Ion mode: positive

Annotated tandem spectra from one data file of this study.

{"Spectrum": 1, "ParentMz": 299.1278, "PrecursorCharge": "1+", "Ce": 27.5, "masses": [178.078,179.086,191.086,192.093,202.077,207.117,219.080,220.088,225.092,235.112,238.098,239.107,253.122,257.117,263.107,271.133,281.117,299.128], "heights": [0.128,0.183,0.146,0.439,0.137,0.429,0.126,0.260,0.174,0.646,0.139,0.186,1.000,0.151,0.423,0.371,0.388,0.958], "annotation": ["C14H10+•","C14H11+","C15H11+","C15H12+•","C16H10+•","C16H15+ (loss of C2H4O4)","","C16H12O+•","C15H13O2+ (loss of C3H6O2)","C17H15O+ (loss of CH2O2 + H2O)","C16H14O2+•","C16H15O2+ (loss of C2H4O2)","C17H17O2+ (loss of CH2O2)","C16H17O3+ (loss of C2H2O)","C18H15O2+ (loss of 2 H2O)","C17H19O3+ (loss of CO)","C18H17O3+ (loss of H2O)","C18H19O4+ (precursor)"]}
Result: C18H19O4+; most likely C18H18O4 as [M+H]+. No structure assigned. Confidence 0.91.
Structure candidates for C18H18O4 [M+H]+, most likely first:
- CC1=COC2c3ccc4c(c3C(=O)C(=O)C12)CCCC4(C)O (13%)
- none of these (87%)

{"Spectrum": 2, "ParentMz": 299.1641, "PrecursorCharge": "1+", "Ce": 27.5, "masses": [193.101,220.124,221.096,233.096,234.104,235.112,235.148,238.098,239.106,240.114,248.119,252.114,253.122,263.143,266.130,281.118,281.153,299.164], "heights": [0.107,0.072,0.147,0.111,0.088,0.080,0.133,0.151,0.099,0.083,0.126,0.107,0.064,0.261,0.098,0.063,0.521,1.000], "annotation": ["C15H13+","C17H16+•","C16H13O+ (loss of C3H10O2)","C17H13O+ (loss of C2H10O2)","C17H14O+•","C17H15O+ (loss of C2H8O2)","C18H19+ (loss of CH2O2 + H2O)","C16H14O2+•","C16H15O2+ (loss of C3H8O)","C16H16O2+•","C18H16O+•","C17H16O2+•","C17H17O2+ (loss of C2H6O)","C19H19O+ (loss of 2 H2O)","C18H18O2+•","","C19H21O2+ (loss of H2O)","C19H23O3+ (precursor)"]}
Result: The ion is C19H23O3+. Confidence 1.00.

{"Spectrum": 3, "ParentMz": 299.1641, "PrecursorCharge": "1+", "Ce": 27.5, "masses": [167.085,178.077,179.085,193.101,195.080,197.096,199.075,221.096,229.122,237.127,238.099,239.106,239.143,253.122,263.143,266.130,281.153,299.163], "heights": [0.143,0.130,0.209,0.275,0.321,0.473,0.265,0.546,0.151,0.264,0.368,0.444,0.502,0.217,0.306,0.250,1.000,0.214], "annotation": ["C13H11+","C14H10+•","C14H11+","C15H13+","C14H11O+","C14H13O+","C13H11O2+","C16H13O+ (loss of C3H10O2)","C15H17O2+ (loss of C4H6O)","C17H17O+ (loss of C2H6O2)","C16H14O2+•","C16H15O2+ (loss of C3H8O)","C17H19O+ (loss of C2H4O2)","C17H17O2+ (loss of C2H6O)","C19H19O+ (loss of 2 H2O)","C18H18O2+•","C19H21O2+ (loss of H2O)","C19H23O3+ (precursor)"]}
Result: The ion is C19H23O3+. Confidence 1.00.

{"Spectrum": 4, "ParentMz": 300.1229, "PrecursorCharge": "1+", "Ce": 27.5, "masses": [79.055,91.055,93.070,95.050,107.049,120.045,121.065,124.076,134.060,146.060,148.039,149.060,152.071,174.055,177.054,180.065,194.081,300.123], "heights": [0.032,0.052,0.041,0.034,1.000,0.082,0.219,0.170,0.036,0.039,0.032,0.094,0.338,0.041,0.056,0.396,0.637,0.421], "annotation": ["","C7H7+","C7H9+","","C7H7O+","C7H6NO+","C8H9O+","C7H10NO+","","","","C9H9O2+","C8H10NO2+","C10H8NO2+","C10H9O3+","C9H10NO3+","C10H12NO3+","C17H18NO4+ (precursor)"]}
Result: The ion is C17H18NO4+. Confidence 0.99.

{"Spectrum": 5, "ParentMz": 301.1182, "PrecursorCharge": "1+", "Ce": 27.5, "masses": [92.050,182.096,183.091,184.098,197.069,198.078,199.123,210.092,211.086,212.092,213.101,227.118,240.089,241.097,255.113,256.116,283.108,301.118], "heights": [0.027,0.033,0.035,0.031,0.032,0.036,0.073,0.066,0.067,0.101,0.034,0.247,0.123,0.120,1.000,0.040,0.220,0.180], "annotation": ["","","","","","","C13H15N2+","C14H12NO+ (loss of C2H5NO3)","C13H11N2O+ (loss of C3H6O3)","C10H14NO4+ (loss of C6H3N)","","C14H15N2O+ (loss of C2H2O3)","C14H12N2O2+•","C14H13N2O2+ (loss of C2H4O2)","C15H15N2O2+ (loss of CH2O2)","","C16H15N2O3+ (loss of H2O)","C16H17N2O4+ (precursor)"]}
Result: C16H17N2O4+; most likely C16H16N2O4 as [M+H]+. No structure assigned. Confidence 0.91.

{"Spectrum": 6, "ParentMz": 301.1433, "PrecursorCharge": "1+", "Ce": 27.5, "masses": [95.086,105.070,119.086,161.096,191.085,202.078,203.086,204.093,217.101,219.117,224.083,229.101,232.088,237.127,247.112,265.122,283.133,301.142], "heights": [0.059,0.074,0.073,0.134,0.063,0.069,0.154,0.665,0.064,0.697,0.126,0.097,0.284,0.079,0.992,1.000,0.104,0.084], "annotation": ["C7H11+","C8H9+","C9H11+","C11H13O+","C15H11+","","C16H11+ (loss of C2H10O4)","C16H12+•","C17H13+ (loss of CH8O4)","C17H15+ (loss of CH6O4)","C15H12O2+•","C18H13+ (loss of H8O4)","C17H12O+•","C17H17O+ (loss of CH2O2 + H2O)","C18H15O+ (loss of 3 H2O)","C18H17O2+ (loss of 2 H2O)","C18H19O3+ (loss of H2O)","C18H21O4+ (precursor)"]}
Result: The ion is C18H21O4+. Confidence 0.99.

{"Spectrum": 7, "ParentMz": 301.1796, "PrecursorCharge": "1+", "Ce": 27.5, "masses": [57.071,69.882,69.885,70.066,88.076,109.102,137.060,150.067,163.075,178.062,215.107,241.122,256.146,271.169,272.173,301.180], "heights": [0.009,0.007,0.006,0.011,0.012,0.005,0.010,0.005,0.006,0.010,0.006,0.007,0.040,0.224,0.008,1.000], "annotation": ["C4H9+","","","","","","C8H9O2+","","","","","","C17H20O2+•","C18H23O2+ (loss of CH2O)","","C19H25O3+ (precursor)"]}
Result: The ion is C19H25O3+. Class: Steroids and steroid derivatives. Confidence 0.99.

{"Spectrum": 8, "ParentMz": 302.1750, "PrecursorCharge": "1+", "Ce": 27.5, "masses": [91.055,117.070,119.086,143.086,145.065,145.101,147.080,155.085,173.060,188.107,197.132,216.102,217.104,225.126,253.122,270.148,271.152,302.175], "heights": [0.019,0.135,0.085,0.043,0.026,0.064,0.027,0.052,0.051,0.024,0.029,0.780,0.027,0.024,0.042,0.337,0.017,1.000], "annotation": ["C7H7+","C9H9+","C9H11+","C11H11+","C10H9O+","C11H13+","C10H11O+","C12H11+","C11H9O2+","C12H14NO+","C15H17+","C13H14NO2+ (loss of C5H10O)","","","C17H17O2+ (loss of CH7NO)","C17H20NO2+ (loss of CH4O)","","C18H24NO3+ (precursor)"]}
Result: Neutral formula C18H23NO3 ([M+H]+); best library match Spirotetramat BYI08330-enol, SMILES COC1CCC2(CC1)NC(=O)C(c1cc(C)ccc1C)=C2O.

{"Spectrum": 9, "ParentMz": 303.1048, "PrecursorCharge": "1+", "Ce": 27.5, "masses": [56.966,98.976,116.986,141.052,185.042,261.031,303.105], "heights": [0.020,0.036,0.023,1.000,0.290,0.044,0.759], "annotation": ["","","","C5H10NaO3+","C6H10NaO5+","","C11H20NaO8+ (precursor)"]}
Result: C11H20NaO8+; most likely C11H20O8 as [M+Na]+. No structure assigned. Confidence 0.98.

{"Spectrum": 10, "ParentMz": 303.1953, "PrecursorCharge": "1+", "Ce": 27.5, "masses": [93.070,105.070,119.086,121.065,121.101,135.080,136.088,137.060,151.075,163.075,164.083,199.112,202.098,203.106,215.106,257.153,269.153,303.195], "heights": [0.020,0.014,0.014,0.011,0.025,0.044,0.012,0.047,0.010,0.027,0.037,0.016,0.012,0.016,0.015,0.012,0.011,1.000], "annotation": ["C7H9+","C8H9+","C9H11+","C8H9O+","C9H13+","C9H11O+","C9H12O+•","C8H9O2+","C9H11O2+","C10H11O2+","C10H12O2+•","C14H15O+","C13H14O2+•","C13H15O2+","C14H15O2+ (loss of C5H12O)","C17H21O2+ (loss of C2H6O)","C18H21O2+ (loss of CH6O)","C19H27O3+ (precursor)"]}
Result: The ion is C19H27O3+. Confidence 1.00.

{"Spectrum": 11, "ParentMz": 303.1953, "PrecursorCharge": "1+", "Ce": 27.5, "masses": [69.071,81.070,137.059,151.075,159.081,163.075,170.109,177.091,187.075,189.091,203.106,215.107,216.113,229.122,257.154,272.177,273.184,303.195], "heights": [0.014,0.012,0.020,0.012,0.013,0.017,0.011,0.015,0.080,0.035,0.270,0.071,0.012,0.016,0.016,0.177,0.030,1.000], "annotation": ["C5H9+","C6H9+","C8H9O2+","C9H11O2+","C11H11O+","C10H11O2+","","C11H13O2+","C12H11O2+","C12H13O2+","C13H15O2+","C14H15O2+ (loss of C5H12O)","","C15H17O2+ (loss of C4H10O)","C17H21O2+ (loss of C2H6O)","C18H24O2+•","","C19H27O3+ (precursor)"]}
Result: The ion is C19H27O3+. Confidence 0.99.

{"Spectrum": 12, "ParentMz": 304.1542, "PrecursorCharge": "1+", "Ce": 27.5, "masses": [79.055,96.081,107.050,115.054,117.070,145.065,171.044,171.081,186.092,189.055,197.060,214.086,223.111,268.133,286.143,287.147,304.155], "heights": [0.027,0.043,0.026,0.020,0.072,0.085,0.039,0.039,0.021,0.027,0.029,0.261,0.021,0.175,1.000,0.049,0.089], "annotation": ["","C6H10N+","","","C9H9+","C10H9O+","","","","","","C13H12NO2+ (loss of C4H10O2)","","C17H18NO2+ (loss of 2 H2O)","C17H20NO3+ (loss of H2O)","","C17H22NO4+ (precursor)"]}
Result: C17H22NO4+; most likely C17H21NO4 as [M+H]+. No structure assigned. Class: Benzene and substituted derivatives. Confidence 0.92.
Structure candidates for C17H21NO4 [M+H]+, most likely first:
- Cc1ccc(C)c(C2(O)C(=O)NC3(CCC(O)CC3)C2=O)c1 (25%)
- none of these (75%)

{"Spectrum": 13, "ParentMz": 305.0655, "PrecursorCharge": "1+", "Ce": 27.5, "masses": [81.034,126.011,127.039,137.023,139.039,144.021,179.034,203.034,287.055,305.065], "heights": [0.043,0.032,0.034,1.000,0.060,0.023,0.034,0.026,0.025,0.025], "annotation": ["C5H5O+","","","C7H5O3+","C7H7O3+","","","","","C15H13O7+ (precursor)"]}
Result: C15H13O7+; most likely C15H12O7 as [M+H]+. No structure assigned. Confidence 0.98.
Structure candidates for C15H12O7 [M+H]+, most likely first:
- O=C1C(O)=C(c2ccc(O)c(O)c2)OC2CC(O)=CC(O)=C12 (12%)
- O=C1c2ccc(O)cc2OC(c2c(O)cc(O)cc2O)C1O (in silico) (6%)
- Dihydrorobinetin, O=C1c2ccc(O)cc2OC(c2cc(O)c(O)c(O)c2)C1O (3%)
- none of these (79%)

{"Spectrum": 14, "ParentMz": 305.1494, "PrecursorCharge": "1+", "Ce": 27.5, "masses": [91.055,93.070,95.050,122.060,124.076,136.076,137.023,137.079,152.071,164.070,170.081,182.081,287.139], "heights": [0.035,0.026,0.022,0.036,0.102,1.000,0.027,0.021,0.172,0.729,0.034,0.121,0.031], "annotation": ["","","","","C7H10NO+","C8H10NO+","","","C8H10NO2+","C9H10NO2+","","C9H12NO3+",""]}
Result: The ion is C16H21N2O4+. Class: Pyridines and derivatives. Confidence 1.00.

{"Spectrum": 15, "ParentMz": 305.1495, "PrecursorCharge": "1+", "Ce": 27.5, "masses": [91.055,93.070,122.060,124.076,136.076,137.079,152.070,164.071,165.074,170.081,182.081,287.139], "heights": [0.031,0.023,0.024,0.096,1.000,0.026,0.208,0.780,0.020,0.050,0.166,0.028], "annotation": ["","","","C7H10NO+","C8H10NO+","","C8H10NO2+","C9H10NO2+","","C8H12NO3+","C9H12NO3+",""]}
Result: The ion is C16H21N2O4+. Class: Pyridines and derivatives. Confidence 1.00.

{"Spectrum": 16, "ParentMz": 305.1745, "PrecursorCharge": "1+", "Ce": 27.5, "masses": [57.034,81.070,91.055,93.071,95.050,105.070,107.086,117.070,119.086,131.086,137.059,143.086,145.101,161.097,173.096,203.143,213.127,231.138], "heights": [0.203,0.173,0.188,0.201,0.236,0.335,0.176,0.151,0.195,0.195,0.198,0.228,1.000,0.154,0.304,0.172,0.195,0.396], "annotation": ["C3H5O+","C6H9+","C7H7+","C7H9+","C6H7O+","C8H9+","C8H11+","C9H9+","C9H11+","C10H11+","C8H9O2+","C11H11+","C11H13+","C11H13O+","C12H13O+","C14H19O+","C15H17O+ (loss of C3H8O3)","C15H19O2+ (loss of C3H6O2)"]}
Result: The ion is C18H25O4+. Confidence 0.98.

{"Spectrum": 17, "ParentMz": 307.0787, "PrecursorCharge": "1+", "Ce": 27.5, "masses": [69.034,72.082,81.034,84.081,85.029,114.103,127.039,135.044,145.026,163.039,177.054,185.042,186.044,191.081,307.079], "heights": [0.052,0.022,0.045,0.035,0.031,0.020,0.021,0.034,0.176,0.157,0.095,1.000,0.022,0.098,0.954], "annotation": ["C4H5O+","","C5H5O+","","","","","","C7H6NaO2+","C9H7O3+","C10H9O3+","C6H10NaO5+","","","C13H16NaO7+ (precursor)"]}
Result: C13H16NaO7+; most likely C13H16O7 as [M+Na]+. No structure assigned. Class: Organooxygen compounds. Confidence 0.92.
Structure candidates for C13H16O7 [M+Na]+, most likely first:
- Benzoyl-beta-D-glucoside, O=C(OC1OC(CO)C(O)C(O)C1O)c1ccccc1 (28%)
- Helicin, O=Cc1ccccc1OC1OC(CO)C(O)C(O)C1O (21%)
- Helicid, O=Cc1ccc(OC2OC(CO)C(O)C(O)C2O)cc1 (4%)
- none of these (47%)

{"Spectrum": 18, "ParentMz": 307.0965, "PrecursorCharge": "1+", "Ce": 27.5, "masses": [88.076,165.070,189.070,190.078,191.085,192.093,207.117,208.088,219.080,220.087,247.075,248.083,251.107,263.107,264.078,275.070,279.101,307.096], "heights": [0.044,0.045,0.065,0.141,0.412,0.333,0.060,0.053,0.704,0.081,0.484,0.574,0.051,0.088,0.145,0.260,0.073,1.000], "annotation": ["","C13H9+","C15H9+","C15H10+•","C15H11+","C15H12+•","C16H15+ (loss of C3O4)","","C16H11O+ (loss of C3H4O3)","","C17H11O2+ (loss of C2H4O2)","C17H12O2+•","C17H15O2+ (loss of C2O2)","C18H15O2+ (loss of CO2)","C17H12O3+•","C18H11O3+ (loss of CH4O)","C18H15O3+ (loss of CO)","C19H15O4+ (precursor)"]}
Result: The ion is C19H15O4+. Confidence 1.00.

{"Spectrum": 19, "ParentMz": 307.1020, "PrecursorCharge": "1+", "Ce": 27.5, "masses": [53.039,69.034,69.071,71.050,81.034,85.029,89.039,97.029,99.044,103.039,109.029,117.034,127.039,135.044,145.029,145.049,163.039,177.147], "heights": [0.128,0.252,0.037,0.075,1.000,0.445,0.067,0.160,0.245,0.413,0.316,0.092,0.532,0.173,0.119,0.143,0.871,0.049], "annotation": ["C4H5+","C4H5O+","","C4H7O+","C5H5O+","C4H5O2+","C7H5+","C5H5O2+","C5H7O2+","C4H7O3+","C6H5O2+","C8H5O+","C6H7O3+","C8H7O2+","C9H5O2+","C6H9O4+","C9H7O3+",""]}
Result: The ion is C12H19O9+. Confidence 1.00.

{"Spectrum": 20, "ParentMz": 307.1022, "PrecursorCharge": "1+", "Ce": 27.5, "masses": [53.039,57.034,61.029,69.034,71.050,81.034,85.029,97.029,99.044,103.039,109.029,127.039,135.044,145.050,163.039,163.060,173.096,187.060], "heights": [0.110,0.048,0.032,0.335,0.114,0.322,0.942,0.304,0.591,0.881,0.230,1.000,0.031,0.322,0.065,0.068,0.040,0.044], "annotation": ["C4H5+","C3H5O+","","C4H5O+","C4H7O+","C5H5O+","C4H5O2+","C5H5O2+","C5H7O2+","C4H7O3+","C6H5O2+","C6H7O3+","","C6H9O4+","C9H7O3+","C6H11O5+","","C8H11O5+"]}
Result: The ion is C12H19O9+. Confidence 1.00.

{"Spectrum": 21, "ParentMz": 307.1903, "PrecursorCharge": "1+", "Ce": 27.5, "masses": [81.070,93.070,95.086,105.070,107.086,121.101,131.086,143.085,173.132,177.163,217.159,231.174,247.169,259.169,265.086,265.180,289.180,307.190], "heights": [0.103,0.132,0.167,0.112,0.123,0.132,0.115,0.103,0.349,0.134,0.212,0.149,0.496,0.277,0.186,0.405,0.315,1.000], "annotation": ["C6H9+","C7H9+","C7H11+","C8H9+","C8H11+","C9H13+","C10H11+","C11H11+","C13H17+","","C15H21O+ (loss of C3H6O3)","C16H23O+ (loss of C2H4O3)","C16H23O2+ (loss of C2H4O2)","C17H23O2+ (loss of CH4O2)","","C16H25O3+ (loss of C2H2O)","C18H25O3+ (loss of H2O)","C18H27O4+ (precursor)"]}
Result: The ion is C18H27O4+. Confidence 0.97.

{"Spectrum": 22, "ParentMz": 307.2263, "PrecursorCharge": "1+", "Ce": 27.5, "masses": [55.055,67.055,69.071,79.055,81.071,91.055,93.070,95.050,95.086,105.070,107.086,109.101,119.086,121.101,133.101,145.101,275.201,307.228], "heights": [0.394,0.785,0.544,0.491,1.000,0.555,0.446,0.553,0.504,0.394,0.377,0.264,0.411,0.238,0.360,0.240,0.942,0.467], "annotation": ["C4H7+","C5H7+","C5H9+","C6H7+","C6H9+","C7H7+","C7H9+","C6H7O+","C7H11+","C8H9+","C8H11+","C8H13+","C9H11+","C9H13+","C10H13+","C11H13+","C18H27O2+ (loss of CH4O)","C19H31O3+ (precursor)"]}
Result: The ion is C19H31O3+. Confidence 1.00.
Structure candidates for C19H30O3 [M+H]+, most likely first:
- CCC=CCC1C(=O)C=CC1CCCCCCCC(=O)OC (10%)
- none of these (90%)

{"Spectrum": 23, "ParentMz": 307.2265, "PrecursorCharge": "1+", "Ce": 27.5, "masses": [55.019,55.055,67.055,69.071,79.055,81.070,91.055,93.070,95.086,97.065,105.070,107.050,107.086,109.065,119.085,131.085,133.101,275.200], "heights": [0.472,0.369,0.601,0.493,0.630,1.000,0.593,0.487,0.450,0.891,0.541,0.327,0.352,0.282,0.382,0.319,0.354,0.966], "annotation": ["C3H3O+","C4H7+","C5H7+","C5H9+","C6H7+","C6H9+","C7H7+","C7H9+","C7H11+","C6H9O+","C8H9+","C7H7O+","C8H11+","C7H9O+","C9H11+","C10H11+","C10H13+","C18H27O2+ (loss of CH4O)"]}
Result: The ion is C19H31O3+. Confidence 1.00.
Structure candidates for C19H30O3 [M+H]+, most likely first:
- CCC=CCC1C(=O)C=CC1CCCCCCCC(=O)OC (10%)
- none of these (90%)

{"Spectrum": 24, "ParentMz": 308.1338, "PrecursorCharge": "1+", "Ce": 27.5, "masses": [55.055,57.034,69.034,70.066,71.013,82.066,84.081,85.029,97.029,100.076,110.060,128.071,130.086,146.081], "heights": [0.116,0.027,0.057,0.210,0.022,0.145,0.086,0.111,0.036,0.487,0.241,0.300,0.034,1.000], "annotation": ["C4H7+","","C4H5O+","C4H8N+","","C5H8N+","C5H10N+","C4H5O2+","","C5H10NO+","C6H8NO+","C6H10NO2+","","C6H12NO3+"]}
Result: C12H22NO8+; most likely C12H21NO8 as [M+H]+. No structure assigned. Confidence 0.96.

{"Spectrum": 25, "ParentMz": 308.2218, "PrecursorCharge": "1+", "Ce": 27.5, "masses": [81.070,94.042,122.036,137.060,138.063,184.169,291.231], "heights": [0.025,0.030,0.094,1.000,0.021,0.020,0.026], "annotation": ["C6H9+","","","C8H9O2+","","C11H22NO+",""]}
Result: Neutral formula C18H29NO3 ([M+H]+); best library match Dihydrocapsaicin, SMILES COc1cc(CNC(=O)CCCCCCC(C)C)ccc1O. Ambiguous: n-vanillyldecanamide (CCCCCCCCCC(=O)NCc1ccc(O)c(OC)c1) fits too. (Benzenoids / Phenols)

{"Spectrum": 26, "ParentMz": 309.0603, "PrecursorCharge": "1+", "Ce": 27.5, "masses": [89.039,117.034,134.036,145.028,147.044,149.060,177.055,178.058], "heights": [0.093,0.261,0.021,0.600,0.059,0.090,1.000,0.026], "annotation": ["C7H5+","C8H5O+","","C9H5O2+","C9H7O2+","C9H9O2+","C10H9O3+",""]}
Result: The ion is C14H13O8+. Class: Cinnamic acids and derivatives. Confidence 0.99.
Structure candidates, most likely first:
- Fertaric acid, COc1cc(C=CC(=O)OC(C(=O)O)C(O)C(=O)O)ccc1O as [M+H-H2O]+ (9%)
- COc1cc(C=CC(=O)OC(=CC(=O)O)C(=O)O)ccc1O as [M+H]+ (in silico) (8%)
- COc1cc(C=CC(=O)C(C(=O)O)C(=O)C(=O)O)ccc1O as [M+H]+ (in silico) (3%)
- none of these (80%)

{"Spectrum": 27, "ParentMz": 309.0756, "PrecursorCharge": "1+", "Ce": 27.5, "masses": [165.070,178.078,179.085,189.069,195.043,207.080,225.055,225.090,235.075,239.070,253.085,263.070,265.086,266.057,267.065,281.081,291.065,309.075], "heights": [0.056,0.199,0.247,0.050,0.062,0.161,0.074,0.102,0.431,0.073,0.066,0.669,0.157,0.127,0.185,0.280,0.390,1.000], "annotation": ["C13H9+","C14H10+•","C14H11+","C15H9+","C13H7O2+","C15H11O+","C14H9O3+ (loss of C4H4O2)","C15H13O2+ (loss of C3O3)","C16H11O2+ (loss of C2H2O3)","C15H11O3+ (loss of C3H2O2)","","C17H11O3+ (loss of CH2O2)","C17H13O3+ (loss of CO2)","C16H10O4+•","C16H11O4+ (loss of C2H2O)","C17H13O4+ (loss of CO)","C18H11O4+ (loss of H2O)","C18H13O5+ (precursor)"]}
Result: The ion is C18H13O5+. Confidence 1.00.

{"Spectrum": 28, "ParentMz": 309.0967, "PrecursorCharge": "1+", "Ce": 27.5, "masses": [53.039,69.034,81.034,85.029,91.055,109.029,119.049,147.044,165.055,291.086], "heights": [0.021,0.052,0.182,0.056,0.129,0.072,0.286,1.000,0.038,0.135], "annotation": ["","C4H5O+","C5H5O+","C4H5O2+","C7H7+","C6H5O2+","C8H7O+","C9H7O2+","","C15H15O6+ (loss of H2O)"]}
Result: The ion is C15H17O7+. Class: Cinnamic acids and derivatives. Confidence 1.00.

{"Spectrum": 29, "ParentMz": 309.0967, "PrecursorCharge": "1+", "Ce": 27.5, "masses": [69.034,81.034,85.029,91.055,109.029,119.049,147.044,148.047,165.055,291.086], "heights": [0.048,0.177,0.049,0.103,0.069,0.280,1.000,0.022,0.043,0.166], "annotation": ["C4H5O+","C5H5O+","C4H5O2+","C7H7+","C6H5O2+","C8H7O+","C9H7O2+","","C9H9O3+","C15H15O6+ (loss of H2O)"]}
Result: The ion is C15H17O7+. Class: Cinnamic acids and derivatives. Confidence 1.00.
